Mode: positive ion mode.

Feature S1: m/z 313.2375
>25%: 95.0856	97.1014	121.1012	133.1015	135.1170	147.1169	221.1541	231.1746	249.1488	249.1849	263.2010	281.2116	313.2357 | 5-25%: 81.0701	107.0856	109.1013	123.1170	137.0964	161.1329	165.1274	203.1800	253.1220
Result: C18H33O4+; most likely C18H32O4 as [M+H]+. No structure assigned. Retention time: 20.3 min.
Ranked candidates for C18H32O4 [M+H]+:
- 35% dimethyl (E)-hexadec-7-enedioate, COC(=O)CCCCCC=CCCCCCCCC(=O)OC
- 65% other
Peak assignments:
- 313.2357 precursor
- 281.2116 C17H29O3+ (loss of CH4O)
- 263.2010 C17H27O2+ (loss of CH6O2)
- 249.1849 C16H25O2+ (loss of C2H8O2)
- 231.1746 C16H23O+ (loss of C2H10O3)
- 203.1800 C15H23+
- 165.1274 C11H17O+
- 161.1329 C12H17+
- 147.1169 C11H15+
- 137.0964 C9H13O+
- 135.1170 C10H15+
- 133.1015 C10H13+
- 123.1170 C9H15+
- 121.1012 C9H13+
- 109.1013 C8H13+
- 107.0856 C8H11+
- 97.1014 C7H13+
- 95.0856 C7H11+
- 81.0701 C6H9+

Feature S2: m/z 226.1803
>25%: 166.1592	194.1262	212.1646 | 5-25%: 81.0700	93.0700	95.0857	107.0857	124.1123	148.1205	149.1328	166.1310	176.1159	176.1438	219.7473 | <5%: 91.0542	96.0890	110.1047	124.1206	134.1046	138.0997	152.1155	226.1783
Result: Composition C13H24NO2+; not identified further. Retention time: 20.3 min.
Ranked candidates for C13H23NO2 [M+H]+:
- 15% methyl 11-cyanoundecanoate, COC(=O)CCCCCCCCCCC#N
- 85% other
Peak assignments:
- 226.1783 precursor
- 212.1646 C12H22NO2+ (loss of CH2)
- 176.1438 C12H18N+ (loss of CH6O2)
- 166.1592 C11H20N+ (loss of C2H4O2)
- 149.1328 C11H17+ (loss of C2H7NO2)
- 124.1123 C8H14N+
- 107.0857 C8H11+
- 95.0857 C7H11+
- 93.0700 C7H9+
- 91.0542 C7H7+
- 81.0700 C6H9+

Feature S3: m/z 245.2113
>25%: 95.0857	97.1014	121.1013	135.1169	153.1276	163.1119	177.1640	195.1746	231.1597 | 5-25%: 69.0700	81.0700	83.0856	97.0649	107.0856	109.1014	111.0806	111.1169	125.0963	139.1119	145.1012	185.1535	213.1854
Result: C14H29O3+; most likely C14H28O3 as [M+H]+. No structure assigned. Retention time: 20.3 min.
Peak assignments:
- 213.1854 C13H25O2+ (loss of CH4O)
- 195.1746 C13H23O+ (loss of CH6O2)
- 185.1535 C11H21O2+ (loss of C3H8O)
- 177.1640 C13H21+ (loss of CH8O3)
- 125.0963 C8H13O+
- 121.1013 C9H13+
- 111.1169 C8H15+
- 111.0806 C7H11O+
- 109.1014 C8H13+
- 107.0856 C8H11+
- 97.1014 C7H13+
- 97.0649 C6H9O+
- 95.0857 C7H11+
- 83.0856 C6H11+
- 81.0700 C6H9+
- 69.0700 C5H9+

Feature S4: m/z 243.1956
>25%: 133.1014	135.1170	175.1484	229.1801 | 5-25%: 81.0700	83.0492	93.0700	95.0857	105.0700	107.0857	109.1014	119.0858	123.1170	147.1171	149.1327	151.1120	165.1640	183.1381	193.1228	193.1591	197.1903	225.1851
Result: C14H27O3+; most likely C14H26O3 as [M+H]+. No structure assigned. Retention time: 20.4 min.
Peak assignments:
- 229.1801 C13H25O3+ (loss of CH2)
- 225.1851 C14H25O2+ (loss of H2O)
- 197.1903 C13H25O+ (loss of CH2O2)
- 193.1591 C13H21O+ (loss of CH6O2)
- 183.1381 C11H19O2+ (loss of C3H8O)
- 175.1484 C13H19+ (loss of CH8O3)
- 165.1640 C12H21+ (loss of C2H6O3)
- 149.1327 C11H17+ (loss of C3H10O3)
- 147.1171 C11H15+ (loss of C3H12O3)
- 133.1014 C10H13+
- 123.1170 C9H15+
- 119.0858 C9H11+
- 109.1014 C8H13+
- 107.0857 C8H11+
- 105.0700 C8H9+
- 95.0857 C7H11+
- 93.0700 C7H9+
- 83.0492 C5H7O+
- 81.0700 C6H9+

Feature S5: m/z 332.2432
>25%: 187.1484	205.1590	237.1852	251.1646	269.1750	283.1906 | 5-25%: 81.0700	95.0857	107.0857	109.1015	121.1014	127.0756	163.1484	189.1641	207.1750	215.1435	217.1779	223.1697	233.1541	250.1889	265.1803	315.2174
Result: Composition C17H34NO5+; not identified further. Retention time: 20.4 min.
Peak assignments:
- 315.2174 C17H31O5+ (loss of NH3)
- 283.1906 C16H27O4+ (loss of CH7NO)
- 269.1750 C15H25O4+ (loss of C2H9NO)
- 265.1803 C16H25O3+ (loss of CH9NO2)
- 251.1646 C15H23O3+ (loss of C2H11NO2)
- 237.1852 C15H25O2+ (loss of C2H9NO3)
- 233.1541 C15H21O2+ (loss of C2H13NO3)
- 223.1697 C14H23O2+
- 215.1435 C15H19O+
- 207.1750 C14H23O+
- 205.1590 C14H21O+
- 189.1641 C14H21+
- 187.1484 C14H19+
- 163.1484 C12H19+
- 127.0756 C7H11O2+
- 121.1014 C9H13+
- 109.1015 C8H13+
- 107.0857 C8H11+
- 95.0857 C7H11+
- 81.0700 C6H9+

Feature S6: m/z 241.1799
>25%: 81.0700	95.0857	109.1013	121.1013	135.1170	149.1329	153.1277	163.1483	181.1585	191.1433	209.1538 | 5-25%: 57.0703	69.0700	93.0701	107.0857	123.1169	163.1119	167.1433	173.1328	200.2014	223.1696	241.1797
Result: C14H25O3+; most likely C14H24O3 as [M+H]+. No structure assigned. Retention time: 20.4 min.
Peak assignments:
- 241.1797 precursor
- 223.1696 C14H23O2+ (loss of H2O)
- 209.1538 C13H21O2+ (loss of CH4O)
- 191.1433 C13H19O+ (loss of CH6O2)
- 181.1585 C12H21O+ (loss of C2H4O2)
- 173.1328 C13H17+ (loss of CH8O3)
- 167.1433 C11H19O+ (loss of C3H6O2)
- 163.1483 C12H19+ (loss of C2H6O3)
- 163.1119 C11H15O+ (loss of C3H10O2)
- 153.1277 C10H17O+ (loss of C4H8O2)
- 149.1329 C11H17+ (loss of C3H8O3)
- 135.1170 C10H15+
- 123.1169 C9H15+
- 121.1013 C9H13+
- 109.1013 C8H13+
- 107.0857 C8H11+
- 95.0857 C7H11+
- 93.0701 C7H9+
- 81.0700 C6H9+
- 69.0700 C5H9+
- 57.0703 C4H9+

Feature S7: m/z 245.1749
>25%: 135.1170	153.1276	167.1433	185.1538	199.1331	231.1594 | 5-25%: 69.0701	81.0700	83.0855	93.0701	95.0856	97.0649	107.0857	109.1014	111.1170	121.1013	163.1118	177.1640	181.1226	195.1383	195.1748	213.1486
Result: C13H25O4+; most likely C13H24O4 as [M+H]+. No structure assigned. Likely class: Fatty Acyls. Retention time: 20.4 min.
Ranked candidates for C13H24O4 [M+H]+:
- 14% Dimethyl undecanedioate, COC(=O)CCCCCCCCCC(=O)OC
- 4% 12-methoxy-12-oxododecanoic acid, COC(=O)CCCCCCCCCCC(=O)O
- 82% other
Peak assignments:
- 231.1594 C12H23O4+ (loss of CH2)
- 213.1486 C12H21O3+ (loss of CH4O)
- 199.1331 C11H19O3+ (loss of C2H6O)
- 195.1383 C12H19O2+ (loss of CH6O2)
- 185.1538 C11H21O2+ (loss of C2H4O2)
- 181.1226 C11H17O2+ (loss of C2H8O2)
- 167.1433 C11H19O+ (loss of C2H6O3)
- 163.1118 C11H15O+ (loss of C2H10O3)
- 153.1276 C10H17O+ (loss of C3H8O3)
- 135.1170 C10H15+
- 121.1013 C9H13+
- 111.1170 C8H15+
- 109.1014 C8H13+
- 107.0857 C8H11+
- 97.0649 C6H9O+
- 95.0856 C7H11+
- 93.0701 C7H9+
- 83.0855 C6H11+
- 81.0700 C6H9+
- 69.0701 C5H9+

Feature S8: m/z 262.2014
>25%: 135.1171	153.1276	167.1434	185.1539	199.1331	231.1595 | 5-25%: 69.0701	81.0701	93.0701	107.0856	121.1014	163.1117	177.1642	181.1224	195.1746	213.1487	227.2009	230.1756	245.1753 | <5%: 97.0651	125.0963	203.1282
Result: C13H28NO4+; most likely C13H24O4 as [M+NH4]+. No structure assigned. Retention time: 20.5 min.
Peak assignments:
- 245.1753 C13H25O4+ (loss of NH3)
- 231.1595 C12H23O4+ (loss of CH5N)
- 230.1756 C12H24NO3+ (loss of CH4O)
- 213.1487 C12H21O3+ (loss of CH7NO)
- 203.1282 C10H19O4+ (loss of C3H9N)
- 199.1331 C11H19O3+ (loss of C2H9NO)
- 185.1539 C11H21O2+ (loss of C2H7NO2)
- 181.1224 C11H17O2+ (loss of C2H11NO2)
- 167.1434 C11H19O+ (loss of C2H9NO3)
- 163.1117 C11H15O+ (loss of C2H13NO3)
- 153.1276 C10H17O+
- 135.1171 C10H15+
- 125.0963 C8H13O+
- 121.1014 C9H13+
- 107.0856 C8H11+
- 97.0651 C6H9O+
- 93.0701 C7H9+
- 81.0701 C6H9+
- 69.0701 C5H9+

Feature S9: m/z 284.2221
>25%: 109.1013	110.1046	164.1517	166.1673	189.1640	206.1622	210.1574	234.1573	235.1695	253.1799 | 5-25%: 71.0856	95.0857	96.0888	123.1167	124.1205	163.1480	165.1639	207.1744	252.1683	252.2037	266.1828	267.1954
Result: C16H30NO3+; most likely C16H26O3 as [M+NH4]+. No structure assigned. Retention time: 20.5 min.
Peak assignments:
- 267.1954 C16H27O3+ (loss of NH3)
- 253.1799 C15H25O3+ (loss of CH5N)
- 235.1695 C15H23O2+ (loss of CH7NO)
- 207.1744 C14H23O+ (loss of C2H7NO2)
- 189.1640 C14H21+ (loss of C2H9NO3)
- 165.1639 C12H21+
- 163.1480 C12H19+
- 123.1167 C9H15+
- 109.1013 C8H13+
- 95.0857 C7H11+
- 71.0856 C5H11+

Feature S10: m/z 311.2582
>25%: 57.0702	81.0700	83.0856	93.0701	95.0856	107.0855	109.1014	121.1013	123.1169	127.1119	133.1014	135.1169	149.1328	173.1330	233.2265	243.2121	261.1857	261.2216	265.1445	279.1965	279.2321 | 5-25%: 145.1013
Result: C19H35O3+; most likely C19H34O3 as [M+H]+. No structure assigned. Retention time: 20.5 min.
Peak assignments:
- 279.2321 C18H31O2+ (loss of CH4O)
- 261.2216 C18H29O+ (loss of CH6O2)
- 233.2265 C17H29+ (loss of C2H6O3)
- 149.1328 C11H17+
- 145.1013 C11H13+
- 135.1169 C10H15+
- 133.1014 C10H13+
- 127.1119 C8H15O+
- 123.1169 C9H15+
- 121.1013 C9H13+
- 109.1014 C8H13+
- 107.0855 C8H11+
- 95.0856 C7H11+
- 93.0701 C7H9+
- 83.0856 C6H11+
- 81.0700 C6H9+
- 57.0702 C4H9+

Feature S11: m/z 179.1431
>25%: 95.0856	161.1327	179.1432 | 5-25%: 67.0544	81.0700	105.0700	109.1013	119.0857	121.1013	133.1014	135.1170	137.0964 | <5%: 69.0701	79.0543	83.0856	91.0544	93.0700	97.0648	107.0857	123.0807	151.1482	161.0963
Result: Level 3: related to the [M+H-2H2O]+ ion of 10-Hydroxydecanoic acid, O=C(O)CCCCCCCCCO, with +C2H2 (+26.0157 Da). 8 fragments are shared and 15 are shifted. That gives C12H19O+. Suggests C2H2 more (two carbons and a double bond). The link is tentative. Retention time: 20.5 min.
Peak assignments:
- 179.1432 precursor
- 161.1327 C12H17+ (loss of H2O)
- 137.0964 C9H13O+ (loss of C3H6)
- 135.1170 C10H15+ (loss of C2H4O)
- 133.1014 C10H13+ (loss of C2H6O)
- 123.0807 C8H11O+ (loss of C4H8)
- 121.1013 C9H13+ (loss of C3H6O)
- 119.0857 C9H11+ (loss of C3H8O)
- 109.1013 C8H13+ (loss of C4H6O)
- 107.0857 C8H11+ (loss of C4H8O)
- 105.0700 C8H9+ (loss of C4H10O)
- 97.0648 C6H9O+ (loss of C6H10)
- 95.0856 C7H11+ (loss of C5H8O)
- 93.0700 C7H9+ (loss of C5H10O)
- 91.0544 C7H7+ (loss of C5H12O)
- 83.0856 C6H11+ (loss of C6H8O)
- 81.0700 C6H9+ (loss of C6H10O)
- 79.0543 C6H7+
- 69.0701 C5H9+
- 67.0544 C5H7+

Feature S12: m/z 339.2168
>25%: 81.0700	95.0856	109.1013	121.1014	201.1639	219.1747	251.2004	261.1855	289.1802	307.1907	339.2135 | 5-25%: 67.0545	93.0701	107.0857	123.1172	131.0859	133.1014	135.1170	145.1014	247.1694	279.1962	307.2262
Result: Composition C19H31O5+; not identified further. Retention time: 20.5 min.
Peak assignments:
- 339.2135 precursor
- 307.1907 C18H27O4+ (loss of CH4O)
- 289.1802 C18H25O3+ (loss of CH6O2)
- 279.1962 C17H27O3+ (loss of C2H4O2)
- 261.1855 C17H25O2+ (loss of C2H6O3)
- 251.2004 C16H27O2+ (loss of C3H4O3)
- 247.1694 C16H23O2+ (loss of C3H8O3)
- 219.1747 C15H23O+
- 201.1639 C15H21+
- 145.1014 C11H13+
- 135.1170 C10H15+
- 133.1014 C10H13+
- 131.0859 C10H11+
- 123.1172 C9H15+
- 121.1014 C9H13+
- 109.1013 C8H13+
- 107.0857 C8H11+
- 95.0856 C7H11+
- 93.0701 C7H9+
- 81.0700 C6H9+
- 67.0545 C5H7+

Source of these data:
Source given for the study: environmental samples
Preparation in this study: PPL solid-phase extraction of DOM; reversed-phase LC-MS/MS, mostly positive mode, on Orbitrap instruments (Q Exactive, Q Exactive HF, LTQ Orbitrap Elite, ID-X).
Extract: PPL solid-phase extraction
Method: laboratory 24
Material: algae extract 45% in marine DOM
Data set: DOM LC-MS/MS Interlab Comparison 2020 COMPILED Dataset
